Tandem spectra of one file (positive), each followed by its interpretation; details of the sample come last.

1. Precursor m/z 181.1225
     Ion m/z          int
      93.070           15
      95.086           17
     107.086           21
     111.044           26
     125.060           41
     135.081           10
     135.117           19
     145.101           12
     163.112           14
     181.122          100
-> Likely formula C11H16O2 ([M+H]+, ion C11H17O2+). Estimated probability 0.83. Retention time: 256 s.
Annotated peaks: 181.122 = C11H17O2+ (precursor); 163.112 = C11H15O+; 145.101 = C11H13+; 135.117 = C10H15+; 135.081 = C9H11O+; 125.060 = C7H9O2+; 111.044 = C6H7O2+; 107.086 = C8H11+; 95.086 = C7H11+; 93.070 = C7H9+

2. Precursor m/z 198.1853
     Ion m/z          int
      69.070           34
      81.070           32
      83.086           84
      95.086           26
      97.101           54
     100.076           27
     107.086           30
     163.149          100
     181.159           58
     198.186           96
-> Ion formula C12H24NO+; adduct and structure open. Estimated probability 1.00. Retention time: 258 s.
Annotated peaks: 198.186 = C12H24NO+ (precursor); 181.159 = C12H21O+; 163.149 = C12H19+; 107.086 = C8H11+; 100.076 = C5H10NO+; 97.101 = C7H13+; 95.086 = C7H11+; 83.086 = C6H11+; 81.070 = C6H9+; 69.070 = C5H9+

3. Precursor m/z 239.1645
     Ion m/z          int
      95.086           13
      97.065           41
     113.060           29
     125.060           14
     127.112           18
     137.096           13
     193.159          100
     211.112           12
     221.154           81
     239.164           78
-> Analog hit: 5-(6-Methyl-6-hydroxyheptyl)furan-2(5H)-one | CC(C)(O)CCCCCC1C=CC(=O)O1 | [M+H-H2O]+ | delta +44.0262 | +C2H4O. Ion formula C14H23O3+. Treat the relationship as a lead only. Retention time: 261 s.
Annotated peaks: 239.164 = C14H23O3+ (precursor); 221.154 = C14H21O2+; 193.159 = C13H21O+; 137.096 = C9H13O+; 127.112 = C8H15O+; 125.060 = C7H9O2+; 113.060 = C6H9O2+; 97.065 = C6H9O+; 95.086 = C7H11+

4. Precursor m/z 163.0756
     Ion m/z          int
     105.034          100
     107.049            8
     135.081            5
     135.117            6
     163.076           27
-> Ion formula C10H11O2+; adduct and structure open. Estimated probability 1.00. Retention time: 259 s.
Annotated peaks: 163.076 = C10H11O2+ (precursor); 135.081 = C9H11O+; 107.049 = C7H7O+; 105.034 = C7H5O+

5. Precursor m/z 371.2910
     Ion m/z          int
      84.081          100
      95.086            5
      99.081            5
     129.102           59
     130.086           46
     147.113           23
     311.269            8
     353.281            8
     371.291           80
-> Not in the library, but it fragments like Lys-C14:0 (CCCCCCCCCCCCCC(=O)NC(CCCCN)C(=O)O) offset by +13.9793 = +O -H2. That gives C20H38N2O4 ([M+H]+). Probably CH2 oxidized to a carbonyl; the site is not known. Retention time: 253 s.
Annotated peaks: 371.291 = C20H39N2O4+ (precursor); 353.281 = C20H37N2O3+; 147.113 = C6H15N2O2+; 130.086 = C6H12NO2+; 129.102 = C6H13N2O+; 99.081 = C6H11O+; 95.086 = C7H11+; 84.081 = C5H10N+

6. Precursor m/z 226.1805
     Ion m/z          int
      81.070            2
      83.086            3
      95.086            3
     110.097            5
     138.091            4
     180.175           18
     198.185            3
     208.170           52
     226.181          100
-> Ion formula C13H24NO2+; adduct and structure open. Estimated probability 0.99. Retention time: 259 s.
Annotated peaks: 226.181 = C13H24NO2+ (precursor); 208.170 = C13H22NO+; 198.185 = C12H24NO+; 180.175 = C12H22N+; 138.091 = C8H12NO+; 110.097 = C7H12N+; 95.086 = C7H11+; 83.086 = C6H11+; 81.070 = C6H9+

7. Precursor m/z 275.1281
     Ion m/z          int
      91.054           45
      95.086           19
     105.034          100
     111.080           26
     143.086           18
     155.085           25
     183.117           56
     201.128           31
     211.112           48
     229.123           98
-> Ion formula C16H19O4+; adduct and structure open. Estimated probability 0.99. Retention time: 262 s.
Annotated peaks: 229.123 = C15H17O2+; 211.112 = C15H15O+; 201.128 = C14H17O+; 183.117 = C14H15+; 155.085 = C12H11+; 143.086 = C11H11+; 111.080 = C7H11O+; 105.034 = C7H5O+; 95.086 = C7H11+; 91.054 = C7H7+

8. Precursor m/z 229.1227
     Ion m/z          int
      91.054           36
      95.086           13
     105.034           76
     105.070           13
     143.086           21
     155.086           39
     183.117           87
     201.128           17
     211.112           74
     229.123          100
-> Ion formula C15H17O2+; adduct and structure open. Estimated probability 1.00. Co-elutes with scan 7, which gives this ion as a fragment: possibly formed in the source. Retention time: 260 s.
Annotated peaks: 229.123 = C15H17O2+ (precursor); 211.112 = C15H15O+; 201.128 = C14H17O+; 183.117 = C14H15+; 155.086 = C12H11+; 143.086 = C11H11+; 105.070 = C8H9+; 105.034 = C7H5O+; 95.086 = C7H11+; 91.054 = C7H7+

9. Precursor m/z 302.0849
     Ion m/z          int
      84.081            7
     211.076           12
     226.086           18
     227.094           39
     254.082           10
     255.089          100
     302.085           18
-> C16H16NO3S+ fits the precursor and fragments; [M+H]+ of C16H15NO3S. Structure not assigned. Retention time: 260 s.
Annotated peaks: 302.085 = C16H16NO3S+ (precursor); 255.089 = C15H13NO3+•; 254.082 = C15H12NO3+; 227.094 = C14H13NO2+•; 226.086 = C14H12NO2+; 211.076 = C14H11O2+; 84.081 = C5H10N+

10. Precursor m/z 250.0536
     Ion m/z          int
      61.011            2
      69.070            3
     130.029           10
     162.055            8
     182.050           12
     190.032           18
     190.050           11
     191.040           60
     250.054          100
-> Tentative composition C12H12NO3S+. Estimated probability 0.86. Retention time: 252 s.
Chance of each structure for C12H11NO3S [M+H]+: COC(=O)C12SCCN1C(=O)c1ccccc12 (in silico) 16%; something else 84%
Annotated peaks: 250.054 = C12H12NO3S+ (precursor); 191.040 = C10H9NOS+•; 190.050 = C10H8NO3+; 190.032 = C10H8NOS+; 162.055 = C9H8NO2+; 61.011 = C2H5S+

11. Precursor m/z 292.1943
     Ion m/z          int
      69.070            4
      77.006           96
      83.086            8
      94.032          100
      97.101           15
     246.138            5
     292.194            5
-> Ion C14H30NO3S+; neutral C14H29NO3S, RDBE 1; structure open. Retention time: 255 s.
Annotated peaks: 292.194 = C14H30NO3S+ (precursor); 97.101 = C7H13+; 94.032 = C2H8NOS+; 83.086 = C6H11+; 77.006 = C2H5OS+; 69.070 = C5H9+

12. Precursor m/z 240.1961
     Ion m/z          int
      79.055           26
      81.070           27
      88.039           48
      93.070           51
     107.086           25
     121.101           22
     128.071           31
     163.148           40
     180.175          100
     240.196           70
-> Ion formula C14H26NO2+; adduct and structure open. Estimated probability 0.98. Retention time: 262 s.
Annotated peaks: 240.196 = C14H26NO2+ (precursor); 180.175 = C12H22N+; 163.148 = C12H19+; 128.071 = C6H10NO2+; 121.101 = C9H13+; 107.086 = C8H11+; 93.070 = C7H9+; 88.039 = C3H6NO2+; 81.070 = C6H9+; 79.055 = C6H7+

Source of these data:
Organism listed for the study: Bacteria
Instrument: Q Exactive
Strain: JB182
Treatment: iron added
Study: Cheese culture extracts 20190516
Tags: cheese, bacteria, siderophore
Accession: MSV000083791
